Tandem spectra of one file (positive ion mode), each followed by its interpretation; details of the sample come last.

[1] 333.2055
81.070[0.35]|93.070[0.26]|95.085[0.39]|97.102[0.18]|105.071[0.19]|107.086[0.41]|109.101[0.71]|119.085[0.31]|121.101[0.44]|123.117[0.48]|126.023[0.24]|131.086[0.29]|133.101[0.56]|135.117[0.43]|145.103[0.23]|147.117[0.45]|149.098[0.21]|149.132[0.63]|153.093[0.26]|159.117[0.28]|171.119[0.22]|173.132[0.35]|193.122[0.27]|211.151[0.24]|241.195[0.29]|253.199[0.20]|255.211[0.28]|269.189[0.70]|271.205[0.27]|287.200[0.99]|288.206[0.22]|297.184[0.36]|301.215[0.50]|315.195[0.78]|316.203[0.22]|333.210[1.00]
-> No annotation. RT = 4.9 min

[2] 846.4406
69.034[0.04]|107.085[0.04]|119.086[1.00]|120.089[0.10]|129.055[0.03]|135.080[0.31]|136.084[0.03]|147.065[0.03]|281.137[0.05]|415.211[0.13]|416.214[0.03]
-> No annotation. RT = 4.9 min

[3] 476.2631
69.034[0.05] (C4H5O+)|69.071[0.02]|81.070[0.05] (C6H9+)|83.050[0.02]|83.086[0.02]|93.070[0.03]|95.085[0.06] (C7H11+)|107.085[0.09] (C8H11+)|109.101[0.05] (C8H13+)|119.086[1.00] (C9H11+)|120.090[0.10]|121.101[0.04]|123.117[0.03]|126.022[0.06]|129.055[0.03]|133.065[0.03]|133.101[0.03]|135.080[0.29] (C9H11O+)|135.117[0.03]|136.086[0.03]|145.103[0.02]|147.067[0.03]|147.117[0.03]|149.098[0.03]|159.117[0.03]|165.091[0.17] (C10H13O2+)|179.073[0.03]|205.123[0.03]|281.142[0.02]|335.242[0.02]|353.252[0.03]|415.210[0.04]|447.350[0.03]
-> Ion C25H35N5NaO3+; neutral C25H35N5O3, RDBE 11; structure open. RT = 4.9 min

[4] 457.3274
69.070[0.20] (C5H9+)|81.070[0.44] (C6H9+)|93.070[0.21] (C7H9+)|95.085[0.60] (C7H11+)|105.070[0.19] (C8H9+)|107.085[0.46] (C8H11+)|109.101[0.62] (C8H13+)|119.086[0.53] (C9H11+)|121.101[0.42] (C9H13+)|123.117[0.28] (C9H15+)|133.101[0.41] (C10H13+)|135.117[0.36] (C10H15+)|145.101[0.34] (C11H13+)|147.117[0.33] (C11H15+)|149.096[1.00] (C10H13O+)|149.132[0.28] (C11H17+)|159.117[0.29] (C12H15+)|161.132[0.35] (C12H17+)|163.148[0.23] (C12H19+)|165.091[0.30] (C10H13O2+)|171.117[0.17] (C13H15+)|173.133[0.34] (C13H17+)|175.148[0.37] (C13H19+)|177.164[0.30] (C13H21+)|185.135[0.18]|187.148[0.42] (C14H19+)|189.164[0.46] (C14H21+)|191.143[0.20] (C13H19O+)|193.159[0.23] (C13H21O+)|201.164[0.24] (C15H21+)|205.159[0.19] (C14H21O+)|217.159[0.21] (C15H21O+)|233.154[0.21] (C15H21O2+)|393.315[0.32] (C28H41O+ loss of CH2O2 + H2O)|411.326[0.41] (C28H43O2+ loss of CH2O2)|439.328[0.23]
-> Composition C29H45O4+; not identified further. RT = 5.2 min

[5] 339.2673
67.055[0.08] (C5H7+)|69.071[0.07] (C5H9+)|76.040[0.09]|81.070[0.16] (C6H9+)|83.086[0.08] (C6H11+)|93.071[0.12] (C7H9+)|95.086[0.19] (C7H11+)|97.066[0.06] (C6H9O+)|105.071[0.07]|107.086[0.12] (C8H11+)|109.101[0.12] (C8H13+)|119.087[0.10]|121.101[0.15] (C9H13+)|123.118[0.06]|131.087[0.07]|133.103[0.09]|135.119[0.14]|145.101[0.13] (C11H13+ loss of C13H22O)|147.119[0.07]|149.135[0.06]|159.119[0.11]|161.135[0.06]|173.135[0.07]|185.135[0.06]|187.150[0.06]|199.152[0.07]|201.167[0.07]|225.168[0.06]|227.182[0.07]|241.199[0.09]|265.199[0.08]|321.182[0.11]|321.257[0.91] (C24H33+ loss of H2O)|322.261[0.31]|323.197[0.31]|339.268[1.00] (precursor)
-> Composition C24H35O+; not identified further. Possibly formed in the source. RT = 5.2 min

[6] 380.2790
57.071[0.03]|71.086[0.05] (C5H11+)|72.082[0.07] (C4H10N+)|81.070[0.10] (C6H9+)|85.102[0.03]|87.044[0.21] (C4H7O2+)|93.070[0.03]|95.085[0.10] (C7H11+)|105.071[0.05] (C8H9+)|107.087[0.08]|109.101[0.18] (C8H13+)|119.087[0.06]|121.102[0.05] (C9H13+)|122.111[0.06]|123.117[0.16] (C9H15+)|126.024[0.06]|131.087[0.03]|133.103[0.08]|135.118[0.03]|145.102[0.05] (C11H13+)|147.119[0.09]|173.135[0.06]|193.125[0.04]|243.214[0.06]|253.198[0.06]|255.213[0.03]|271.210[0.08]|272.213[0.16] (C19H28O+•)|300.210[0.03]|301.184[0.05]|301.215[1.00] (C20H29O2+ loss of C2H9NO2)|302.219[0.25]|318.224[0.03]|323.204[0.06]|336.332[0.09]|341.215[0.07]
-> Composition C22H38NO4+; not identified further. RT = 5.3 min

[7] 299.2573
55.055[0.36]|57.070[0.34] (C4H9+)|67.054[0.30] (C5H7+)|69.070[0.86] (C5H9+)|71.086[0.18] (C5H11+)|81.070[0.67] (C6H9+)|83.086[0.89] (C6H11+)|93.071[0.24] (C7H9+)|95.085[0.74] (C7H11+)|97.101[1.00] (C7H13+)|105.070[0.20] (C8H9+ loss of C10H26O3)|107.086[0.31] (C8H11+ loss of C10H24O3)|109.101[0.83] (C8H13+ loss of C10H22O3)|111.117[0.43] (C8H15+ loss of C10H20O3)|119.086[0.22] (C9H11+ loss of C9H24O3)|121.101[0.43] (C9H13+ loss of C9H22O3)|123.117[0.58] (C9H15+ loss of C9H20O3)|131.087[0.17]|133.101[0.57] (C10H13+ loss of C8H22O3)|135.117[0.38] (C10H15+ loss of C8H20O3)|145.101[0.23]|147.117[0.47] (C11H15+ loss of C7H20O3)|149.132[0.31] (C11H17+ loss of C7H18O3)|159.117[0.22]|161.132[0.24] (C12H17+ loss of C6H18O3)|163.148[0.21] (C12H19+ loss of C6H16O3)|173.132[0.29]|175.148[0.22]|193.125[0.14]|199.148[0.17]|211.148[0.14]|245.226[0.28] (C18H29+ loss of 3 H2O)|253.195[0.39]|255.210[0.53]|263.236[0.34] (C18H31O+ loss of 2 H2O)|283.211[0.12]
-> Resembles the [M+H]+ spectrum of FA 18:2 (m/z 281.2475); the precursor differs by +H2O. 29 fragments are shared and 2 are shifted. That gives C18H35O3+. Treat the relationship as a lead only. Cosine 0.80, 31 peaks. RT = 5.3 min

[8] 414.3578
57.070[0.15] (C4H9+)|67.054[0.14] (C5H7+)|69.070[0.29] (C5H9+)|71.086[0.14] (C5H11+)|81.070[0.81] (C6H9+)|83.086[0.27] (C6H11+)|95.085[1.00] (C7H11+)|97.101[0.64] (C7H13+)|107.086[0.22] (C8H11+)|109.101[0.80] (C8H13+)|111.117[0.22] (C8H15+)|119.086[0.73] (C9H11+)|121.101[0.32] (C9H13+)|123.117[0.46] (C9H15+)|125.096[0.50] (C8H13O+)|133.103[0.14]|135.117[0.21] (C10H15+)|137.134[0.73]|139.114[0.15]|143.107[0.39] (C8H15O2+)|147.119[0.26]|149.132[0.13] (C11H17+)|161.132[0.25] (C12H17+)|163.148[0.30] (C12H19+)|165.127[0.14] (C11H17O+)|171.102[0.14] (C9H15O3+)|189.112[0.26] (C9H17O4+)|189.164[0.18] (C14H21+)|203.179[0.27] (C15H23+)|217.198[0.41]|235.205[0.51]|315.304[0.39] (C23H39+ loss of CH9NO4)|333.314[0.53] (C23H41O+ loss of CH7NO3)|334.317[0.15]|361.310[0.13] (C24H41O2+ loss of 2 H2O + NH3)|379.321[0.35] (C24H43O3+ loss of H2O + NH3)
-> Ion C24H48NO4+, likely [M+NH4]+ of C24H44O4; structure open. RT = 5.6 min

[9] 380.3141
55.055[0.06] (C4H7+)|57.070[0.12] (C4H9+)|59.050[0.06]|67.055[0.08] (C5H7+)|69.071[0.07] (C5H9+)|71.086[0.09] (C5H11+)|72.081[1.00] (C4H10N+)|73.029[0.09]|73.085[0.03]|79.055[0.03] (C6H7+)|81.070[0.12] (C6H9+)|83.086[0.07] (C6H11+)|85.101[0.10] (C6H13+)|87.044[0.49] (C4H7O2+)|89.061[0.07]|91.055[0.02] (C7H7+)|93.071[0.06] (C7H9+)|95.086[0.17] (C7H11+)|97.102[0.06] (C7H13+)|107.086[0.06] (C8H11+)|109.101[0.12] (C8H13+)|118.086[0.86] (C5H12NO2+)|119.091[0.03]|121.103[0.07]|123.118[0.03]|126.093[0.06]|133.088[0.06]|135.117[0.03] (C10H15+)|143.083[0.02]|149.134[0.03]|161.134[0.02]|163.149[0.05]|195.125[0.07]|297.152[0.02]|339.161[0.02]|339.238[0.06]
-> Tentative: FA 18:2 amide of norvaline (C23H41NO3, [M+H]+). Compound class: N-acyl amide. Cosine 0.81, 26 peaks. RT = 5.7 min

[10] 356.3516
55.055[0.19] (C4H7+)|57.070[0.37] (C4H9+)|67.054[0.23] (C5H7+)|69.070[0.50] (C5H9+)|71.086[0.32] (C5H11+)|72.081[0.41] (C4H10N+)|81.070[0.57] (C6H9+)|83.086[0.63] (C6H11+)|85.102[0.16] (C6H13+)|86.096[0.33] (C5H12N+)|93.071[0.21] (C7H9+)|95.085[0.69] (C7H11+)|97.065[0.16] (C6H9O+)|97.101[0.52] (C7H13+)|107.086[0.36] (C8H11+)|109.101[0.49] (C8H13+)|111.117[0.25] (C8H15+)|118.088[0.21]|121.103[0.46]|123.118[0.18]|132.104[0.21]|133.103[0.17]|135.117[0.53] (C10H15+)|147.119[0.21]|149.134[0.38]|161.135[0.25]|163.148[0.30] (C12H19+ loss of C10H27NO2)|175.148[0.16] (C13H19+ loss of C9H27NO2)|215.180[0.27]|221.153[0.18]|247.173[0.20]|303.303[0.27] (C22H39+ loss of 2 H2O + NH3)|310.309[0.26] (C20H40NO+ loss of C2H6O)|321.314[0.32] (C22H41O+ loss of H2O + NH3)|338.341[1.00] (C22H44NO+ loss of H2O)|339.344[0.29]
-> Ion C22H46NO2+, likely [M+H]+ of C22H45NO2; structure open. RT = 5.7 min

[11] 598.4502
57.070[0.28] (C4H9+)|59.049[0.11] (C3H7O+)|71.086[0.31] (C5H11+)|73.029[1.00] (C3H5O2+)|73.065[0.02]|85.101[0.21] (C6H13+)|87.045[0.07] (C4H7O2+)|89.060[0.74] (C4H9O2+)|111.118[0.02]|113.133[0.02]|117.092[0.07]|133.086[0.38] (C6H13O3+)|177.112[0.15] (C8H17O4+)|205.110[0.06]|371.227[0.09] (C16H35O9+)|447.353[0.06]
-> Ion C30H64NO10+, likely [M+NH4]+ of C30H60O10; structure open. Class: Carboxylic acids and derivatives. RT = 5.7 min.
Possible structures for C30H60O10 [M+NH4]+ (probability): CCCCCCCCCCCCCOCCOCCOCCOCCOCCOCCOCCOCCOC=O (in silico): 0.18; CCCCCCCCCCCCCOCCOCCOCCOCCOCCOCCOCCOCCC(=O)O: 0.04; other: 0.78

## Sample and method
Organism or sample type: Mus musculus
Instrument: Q-Exactive
Study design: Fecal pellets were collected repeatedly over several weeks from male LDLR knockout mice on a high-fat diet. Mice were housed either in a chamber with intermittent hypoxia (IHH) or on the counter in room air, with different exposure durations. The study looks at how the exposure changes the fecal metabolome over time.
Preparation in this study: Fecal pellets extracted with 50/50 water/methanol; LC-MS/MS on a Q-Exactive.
Setting: In chamber
Cage: 1
Time: collection 7
Treatment: intermittent hypoxia (IHH)
Latitude and longitude as deposited: 32.84 N, 117.26 W
Material: feces
Dose: 8 weeks
Extract: 50/50 water/methanol
Genotype: LDLR knockout
Medium: high-fat diet
Data set: Mouse Fecal Metabolites
